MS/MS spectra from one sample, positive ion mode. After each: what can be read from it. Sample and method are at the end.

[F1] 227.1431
143.0854	100 [C11H11+ loss of C5H8O]
227.1430	19 [C16H19O+ (precursor)]
209.1324	18 [C16H17+ loss of H2O]
128.0619	7
181.1011	4 [C14H13+ loss of C2H6O]
167.0854	4 [C13H11+ loss of C3H8O]
171.0802	4
183.1167	3
199.1479	2
97.0648	2
Assignment: Composition C16H19O+; not identified further. tR 4.1 min.

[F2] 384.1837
384.1836	100 [C19H30NO5S+ (precursor)]
283.0630	92 [C13H15O5S+ loss of C6H15N]
211.0422	52 [C10H11O3S+ loss of C9H19NO2]
134.0269	48 [C4H8NO2S+]
193.0316	47 [C10H9O2S+ loss of C9H21NO3]
338.1779	43 [C18H28NO3S+ loss of CH2O2]
102.0549	41 [C4H8NO2+]
353.1416	25 [C18H25O5S+ loss of CH5N]
153.0368	21 [C8H9OS+]
263.1097	13 [C15H19O2S+ loss of C4H11NO3]
177.0544	12 [C10H9O3+]
237.0578	11 [C12H13O3S+ loss of C7H17NO2]
136.0427	9 [C4H10NO2S+]
249.1484	9 [C15H21O3+ loss of C4H9NO2S]
179.0700	9 [C10H11O3+]
281.1199	8 [C15H21O3S+ loss of C4H9NO2]
165.0367	7 [C9H9OS+]
307.1350	7 [C17H23O3S+ loss of C2H7NO2]
88.0215	6 [C3H6NS+]
251.1641	6 [C15H23O3+ loss of C4H7NO2S]
88.0392	5 [C3H6NO2+]
320.1678	4 [C18H26NO2S+ loss of CH2O2 + H2O]
153.0908	4 [C9H13O2+]
165.0544	4 [C9H9O3+]
262.1432	4 [C15H20NO3+ loss of C4H10O2S]
181.0858	4 [C10H13O3+]
295.1361	4 [C16H23O3S+ loss of C3H7NO2]
178.0624	3
Assignment: Tentative composition C19H30NO5S+. tR 4.1 min.

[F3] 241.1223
199.1115	100 [C14H15O+ loss of C2H2O]
171.1167	41 [C13H15+ loss of C3H2O2]
183.0803	35 [C13H11O+ loss of C3H6O]
181.1011	24 [C14H13+ loss of C2H4O2]
129.0697	24 [C10H9+ loss of C6H8O2]
241.1222	23 [C16H17O2+ (precursor)]
195.1168	20 [C15H15+ loss of CH2O2]
223.1117	15 [C16H15O+ loss of H2O]
205.1011	9 [C16H13+ loss of 2 H2O]
143.0855	8 [C11H11+ loss of C5H6O2]
155.0854	6 [C12H11+ loss of C4H6O2]
167.0855	5 [C13H11+ loss of C3H6O2]
165.0698	5 [C13H9+ loss of C3H8O2]
141.0696	3
166.0777	3
179.0856	2
85.0285	2
157.1012	2
153.0698	2
Assignment: Composition C16H17O2+; not identified further. tR 4.1 min.

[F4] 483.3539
483.3537	100 [C25H47N4O5+ (precursor)]
244.1654	52 [C11H22N3O3+]
129.1021	32 [C6H13N2O+]
84.0808	29 [C5H10N+]
147.1126	25 [C6H15N2O2+]
226.1549	19 [C11H20N3O2+]
130.0862	12 [C6H12NO2+]
127.0865	8 [C6H11N2O+]
101.1073	6 [C5H13N2+]
301.1866	4 [C13H25N4O4+ loss of C12H22O]
209.1284	3 [C11H17N2O2+]
155.0812	3 [C7H11N2O2+]
227.1388	3 [C11H19N2O3+]
116.0705	2 [C5H10NO2+]
183.1745	2
181.1333	1
115.0865	1
426.3309	1
465.3455	1
Assignment: Tentative composition C25H47N4O5+. tR 4.1 min.

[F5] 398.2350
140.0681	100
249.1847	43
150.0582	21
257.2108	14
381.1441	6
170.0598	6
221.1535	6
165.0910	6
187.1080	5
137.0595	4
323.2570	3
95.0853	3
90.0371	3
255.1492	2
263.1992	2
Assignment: Not annotated. tR 4.2 min.

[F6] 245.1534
143.0854	100 [C11H11+ loss of C5H10O2]
209.1323	19 [C16H17+ loss of 2 H2O]
245.1533	16 [C16H21O2+ (precursor)]
227.1429	14 [C16H19O+ loss of H2O]
145.1010	11 [C11H13+ loss of C5H8O2]
131.0854	9 [C10H11+ loss of C6H10O2]
128.0618	3
97.0647	3
167.0853	3
181.1009	3
183.1166	2
79.0543	2
Assignment: Composition C16H21O2+; not identified further. tR 4.2 min.

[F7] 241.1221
199.1115	100 [C14H15O+ loss of C2H2O]
171.1167	42 [C13H15+ loss of C3H2O2]
183.0803	39 [C13H11O+ loss of C3H6O]
129.0697	25 [C10H9+ loss of C6H8O2]
241.1221	25 [C16H17O2+ (precursor)]
181.1010	22 [C14H13+ loss of C2H4O2]
195.1166	14 [C15H15+ loss of CH2O2]
223.1118	8 [C16H15O+ loss of H2O]
143.0854	7 [C11H11+ loss of C5H6O2]
155.0854	6 [C12H11+ loss of C4H6O2]
165.0697	4 [C13H9+ loss of C3H8O2]
166.0778	2
157.1011	2
Assignment: Composition C16H17O2+; not identified further. tR 4.2 min.

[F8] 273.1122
185.0960	100 [C13H13O+ loss of C3H4O3]
213.0909	54 [C14H13O2+ loss of C2H4O2]
157.0648	23 [C11H9O+ loss of C5H8O3]
227.1067	14 [C15H15O2+ loss of CH2O2]
167.0855	11 [C13H11+ loss of C3H6O4]
195.0803	9 [C14H11O+ loss of C2H6O3]
129.0697	8 [C10H9+ loss of C6H8O4]
255.1015	8 [C16H15O3+ loss of H2O]
143.0853	5 [C11H11+ loss of C5H6O4]
115.0389	5 [C5H7O3+ loss of C11H10O]
157.1009	5 [C12H13+ loss of C4H4O4]
169.1011	3
273.1122	3 [C16H17O4+ (precursor)]
209.0960	3
131.0855	3
143.0490	3
171.0803	3
144.0568	3
141.0699	2
199.1113	2
Assignment: Composition C16H17O4+; not identified further. tR 4.2 min.

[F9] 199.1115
199.1116	100 [C14H15O+ (precursor)]
181.1011	39 [C14H13+ loss of H2O]
129.0697	29 [C10H9+ loss of C4H6O]
171.1167	10 [C13H15+ loss of CO]
166.0776	8 [C13H10+•]
143.0856	7 [C11H11+ loss of C3H4O]
155.0854	5 [C12H11+ loss of C2H4O]
141.0697	3 [C11H9+ loss of C3H6O]
117.0699	2 [C9H9+ loss of C5H6O]
165.0695	2 [C13H9+ loss of CH6O]
179.0857	2
83.0492	2 [C5H7O+ loss of C9H8]
91.0539	2 [C7H7+ loss of C7H8O]
115.0540	1
169.1013	1
153.0699	1
171.0802	1
157.1013	1
157.0647	1
Assignment: Composition C14H15O+; not identified further. tR 4.2 min.

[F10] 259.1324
199.1115	100 [C14H15O+ loss of C2H4O2]
181.1010	16 [C14H13+ loss of C2H6O3]
171.1167	14 [C13H15+ loss of C3H4O3]
129.0697	13 [C10H9+ loss of C6H10O3]
183.0802	11 [C13H11O+ loss of C3H8O2]
155.0853	8 [C12H11+ loss of C4H8O3]
201.0906	7 [C13H13O2+ loss of C3H6O]
241.1221	5 [C16H17O2+ loss of H2O]
195.1167	4 [C15H15+ loss of CH2O2 + H2O]
143.0854	3
141.0696	3
166.0775	2
Assignment: C16H19O3+; most likely C16H18O3 as [M+H]+. No structure assigned. tR 4.2 min.

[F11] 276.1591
117.0697	100 [C9H9+ loss of C7H13NO3]
129.0697	86 [C10H9+ loss of C6H13NO3]
258.1484	79 [C16H20NO2+ loss of H2O]
181.1010	39 [C14H13+ loss of C2H9NO3]
157.1012	26 [C12H13+ loss of C4H9NO3]
143.0853	22 [C11H11+ loss of C5H11NO3]
105.0698	19 [C8H9+ loss of C8H13NO3]
155.0854	19 [C12H11+ loss of C4H11NO3]
171.1166	18 [C13H15+ loss of C3H7NO3]
115.0541	16 [C9H7+ loss of C7H15NO3]
157.0885	16 [C11H11N+•]
91.0541	13 [C7H7+ loss of C9H15NO3]
133.0646	12 [C9H9O+ loss of C7H13NO2]
166.0775	12 [C13H10+•]
158.0963	10 [C11H12N+ loss of C5H10O3]
131.0854	8 [C10H11+ loss of C6H11NO3]
141.0696	8 [C11H9+ loss of C5H13NO3]
199.1115	5 [C14H15O+ loss of C2H7NO2]
144.0806	5 [C10H10N+ loss of C6H12O3]
157.0656	5 [C11H9O+ loss of C5H13NO2]
128.0618	5
156.0809	5 [C11H10N+ loss of C5H12O3]
165.0697	4
142.0777	3
169.1010	3
153.0696	3
184.1117	3
240.1383	3
Assignment: C16H22NO3+; most likely C16H21NO3 as [M+H]+. No structure assigned. tR 4.2 min.

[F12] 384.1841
148.0425	100 [C5H10NO2S+]
183.0473	52 [C9H11O2S+]
102.0549	39 [C4H8NO2+]
267.1409	35 [C15H23O2S+ loss of C4H7NO3]
283.0630	35 [C13H15O5S+ loss of C6H15N]
384.1824	32 [C19H30NO5S+ (precursor)]
211.0422	20 [C10H11O3S+ loss of C9H19NO2]
193.0316	17 [C10H9O2S+ loss of C9H21NO3]
338.1779	16 [C18H28NO3S+ loss of CH2O2]
134.0269	15 [C4H8NO2S+]
153.0368	8 [C8H9OS+]
353.1416	8 [C18H25O5S+ loss of CH5N]
88.0215	7 [C3H6NS+]
263.1097	5 [C15H19O2S+ loss of C4H11NO3]
237.0577	4 [C12H13O3S+ loss of C7H17NO2]
177.0544	4 [C10H9O3+]
136.0426	3
197.0630	3
165.0370	3
179.0702	3
281.1206	3
249.1483	3
307.1353	3
251.1639	2
182.0392	2
88.0393	2
Assignment: C19H30NO5S+; most likely C19H29NO5S as [M+H]+. No structure assigned. tR 4.2 min.

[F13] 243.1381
85.0284	100 [C4H5O2+ loss of C12H14]
141.0697	41 [C11H9+ loss of C5H10O2]
183.1167	29 [C14H15+ loss of C2H4O2]
155.0854	26 [C12H11+ loss of C4H8O2]
225.1273	23 [C16H17O+ loss of H2O]
129.0697	22 [C10H9+ loss of C6H10O2]
143.0854	22 [C11H11+ loss of C5H8O2]
197.1323	19 [C15H17+ loss of CH2O2]
207.1166	17 [C16H15+ loss of 2 H2O]
157.1011	15 [C12H13+ loss of C4H6O2]
169.1010	14 [C13H13+ loss of C3H6O2]
117.0697	11 [C9H9+ loss of C7H10O2]
243.1379	10 [C16H19O2+ (precursor)]
181.1010	9 [C14H13+ loss of C2H6O2]
167.0854	9 [C13H11+ loss of C3H8O2]
145.1010	7 [C11H13+ loss of C5H6O2]
131.0854	7 [C10H11+ loss of C6H8O2]
159.0804	7 [C11H11O+ loss of C5H8O]
179.0853	6 [C14H11+ loss of C2H8O2]
165.0698	5 [C13H9+ loss of C3H10O2]
171.1166	4
91.0542	4
128.0619	4
81.0699	3
197.0958	3
201.1288	3
185.0966	3
105.0698	3
Assignment: Composition C16H19O2+; not identified further. tR 4.2 min.

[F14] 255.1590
237.1483	100 [C14H21O3+ loss of H2O]
209.1534	52 [C13H21O2+ loss of CH2O2]
153.0909	12 [C9H13O2+ loss of C5H10O2]
195.0802	10
125.0596	9 [C7H9O2+ loss of C7H14O2]
255.1588	8 [C14H23O4+ (precursor)]
139.0752	5 [C8H11O2+ loss of C6H12O2]
181.1585	4 [C12H21O+ loss of C2H2O3]
155.1065	2
195.1376	2
85.1012	2
237.0922	2
Assignment: C14H23O4+; most likely C14H22O4 as [M+H]+. No structure assigned. tR 4.3 min.

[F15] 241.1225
199.1115	100 [C14H15O+ loss of C2H2O]
181.1010	73 [C14H13+ loss of C2H4O2]
183.0803	38 [C13H11O+ loss of C3H6O]
171.1167	36 [C13H15+ loss of C3H2O2]
241.1222	35 [C16H17O2+ (precursor)]
195.1167	26 [C15H15+ loss of CH2O2]
129.0697	23 [C10H9+ loss of C6H8O2]
223.1117	15 [C16H15O+ loss of H2O]
166.0775	8
143.0855	7 [C11H11+ loss of C5H6O2]
165.0698	7 [C13H9+ loss of C3H8O2]
155.0855	7 [C12H11+ loss of C4H6O2]
179.0853	6 [C14H11+ loss of C2H6O2]
167.0855	5 [C13H11+ loss of C3H6O2]
205.1011	5 [C16H13+ loss of 2 H2O]
141.0697	5 [C11H9+ loss of C5H8O2]
153.0698	4 [C12H9+ loss of C4H8O2]
180.0933	3
91.0540	2
157.1012	2
Assignment: Composition C16H17O2+; not identified further. tR 4.3 min.

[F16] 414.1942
414.1938	100 [C20H32NO6S+ (precursor)]
200.0738	75 [C9H14NO2S+]
134.0269	61 [C4H8NO2S+]
128.0527	55 [C6H10NS+]
242.1206	48 [C12H20NO2S+ loss of C8H12O4]
170.0997	22 [C9H16NS+]
202.0895	14 [C9H16NO2S+]
244.1368	12 [C12H22NO2S+ loss of C8H10O4]
201.0945	10 [C10H17O2S+]
159.0471	10 [C7H11O2S+]
88.0216	9 [C3H6NS+]
130.0684	9 [C6H12NS+]
87.0263	8 [C4H7S+]
172.0430	8 [C7H10NO2S+]
154.0683	8 [C8H12NS+]
146.0273	7 [C5H8NO2S+]
368.1896	7 [C19H30NO4S+ loss of CH2O2]
153.0911	7 [C9H13O2+]
88.0394	7 [C3H6NO2+]
281.1723	6
172.1153	6 [C9H18NS+]
116.0704	5 [C5H10NO2+]
148.0423	5 [C5H10NO2S+]
213.1122	5 [C11H17O4+]
396.0876	5
111.0440	5 [C6H7O2+]
188.0737	5 [C8H14NO2S+]
95.0855	5 [C7H11+]
Assignment: C20H32NO6S+; most likely C20H31NO6S as [M+H]+. No structure assigned. tR 4.3 min.

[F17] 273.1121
157.0647	100 [C11H9O+ loss of C5H8O3]
129.0697	28 [C10H9+ loss of C6H8O4]
227.1066	13 [C15H15O2+ loss of CH2O2]
273.1107	13 [C16H17O4+ (precursor)]
213.0912	12 [C14H13O2+ loss of C2H4O2]
131.0854	11 [C10H11+ loss of C6H6O4]
185.0959	9 [C13H13O+ loss of C3H4O3]
115.0390	7 [C5H7O3+ loss of C11H10O]
143.0336	4 [C6H7O4+ loss of C10H10]
147.0805	4 [C10H11O+ loss of C6H6O3]
167.0852	4
195.0802	4
209.0962	3
181.1012	3
255.1004	3
171.0800	3
83.0129	3
101.0233	3
99.0439	2
87.0441	2
143.0853	2
Assignment: Composition C16H17O4+; not identified further. tR 4.3 min.

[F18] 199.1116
199.1115	100 [C14H15O+ (precursor)]
181.1010	42 [C14H13+ loss of H2O]
129.0697	29 [C10H9+ loss of C4H6O]
171.1167	11 [C13H15+ loss of CO]
143.0854	9 [C11H11+ loss of C3H4O]
166.0776	7 [C13H10+•]
155.0855	5 [C12H11+ loss of C2H4O]
141.0696	4 [C11H9+ loss of C3H6O]
117.0697	3 [C9H9+ loss of C5H6O]
165.0696	2 [C13H9+ loss of CH6O]
179.0851	2
83.0494	2 [C5H7O+ loss of C9H8]
91.0541	2 [C7H7+ loss of C7H8O]
171.0810	2
115.0541	2
153.0695	1
157.1014	1
169.1008	1
157.0645	1
125.0023	1
128.0620	1
Assignment: Composition C14H15O+; not identified further. tR 4.3 min.

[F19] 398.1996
398.1992	100 [C20H32NO5S+ (precursor)]
297.0785	82 [C14H17O5S+ loss of C6H15N]
211.0421	54 [C10H11O3S+ loss of C10H21NO2]
116.0705	46 [C5H10NO2+]
148.0425	44 [C5H10NO2S+]
338.1779	38 [C18H28NO3S+ loss of C2H4O2]
193.0316	37 [C10H9O2S+]
367.1571	29 [C19H27O5S+ loss of CH5N]
153.0367	18 [C8H9OS+]
237.0577	18 [C12H13O3S+ loss of C8H19NO2]
177.0544	12 [C10H9O3+]
102.0549	11 [C4H8NO2+]
263.1097	9 [C15H19O2S+ loss of C5H13NO3]
165.0369	7 [C9H9OS+]
179.0699	7 [C10H11O3+]
307.1346	6
281.1201	6 [C15H21O3S+ loss of C5H11NO2]
87.0441	5 [C4H7O2+]
295.1363	5 [C16H23O3S+ loss of C4H9NO2]
251.1643	5 [C15H23O3+ loss of C5H9NO2S]
249.1480	5 [C15H21O3+ loss of C5H11NO2S]
225.0582	4 [C11H13O3S+ loss of C9H19NO2]
153.0909	4 [C9H13O2+]
150.0581	4 [C5H12NO2S+]
88.0214	4 [C3H6NS+]
262.1432	4 [C15H20NO3+ loss of C5H12O2S]
320.1670	4 [C18H26NO2S+ loss of C2H6O3]
183.0474	4 [C9H11O2S+]
Assignment: C20H32NO5S+; most likely C20H31NO5S as [M+H]+. No structure assigned. Likely class: Carboxylic acids and derivatives. tR 4.3 min.

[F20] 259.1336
199.1115	100 [C14H15O+ loss of C2H4O2]
181.1010	16 [C14H13+ loss of C2H6O3]
171.1167	13 [C13H15+ loss of C3H4O3]
129.0697	13 [C10H9+ loss of C6H10O3]
183.0804	11 [C13H11O+ loss of C3H8O2]
195.1167	9 [C15H15+ loss of CH2O2 + H2O]
241.1222	9 [C16H17O2+ loss of H2O]
155.0854	9 [C12H11+ loss of C4H8O3]
201.0906	7 [C13H13O2+ loss of C3H6O]
259.1329	5 [C16H19O3+ (precursor)]
143.0854	4 [C11H11+ loss of C5H8O3]
141.0697	4
157.0646	4
223.1115	4
213.1273	4
157.1013	2
166.0779	2
159.0804	2
Assignment: Composition C16H19O3+; not identified further. tR 4.3 min.

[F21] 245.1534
143.0854	100 [C11H11+ loss of C5H10O2]
209.1324	18 [C16H17+ loss of 2 H2O]
245.1534	17 [C16H21O2+ (precursor)]
227.1430	15 [C16H19O+ loss of H2O]
145.1010	10 [C11H13+ loss of C5H8O2]
131.0854	8 [C10H11+ loss of C6H10O2]
97.0648	3
128.0620	3
181.1011	3
79.0544	2
167.0855	2
183.1166	2
Assignment: Composition C16H21O2+; not identified further. tR 4.3 min.

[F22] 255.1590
237.1482	100 [C14H21O3+ loss of H2O]
209.1533	56 [C13H21O2+ loss of CH2O2]
153.0909	13 [C9H13O2+ loss of C5H10O2]
255.1583	12 [C14H23O4+ (precursor)]
125.0595	9 [C7H9O2+ loss of C7H14O2]
139.0751	6 [C8H11O2+ loss of C6H12O2]
181.1584	4 [C12H21O+ loss of C2H2O3]
155.1063	3
85.1012	3
Assignment: C14H23O4+; most likely C14H22O4 as [M+H]+. No structure assigned. tR 4.4 min.

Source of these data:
Sample origin: Pseudomonas
MS platform: Q Exactive
Sample metadata: fraction: 16
Data set: Fractions Pseudomonas
MassIVE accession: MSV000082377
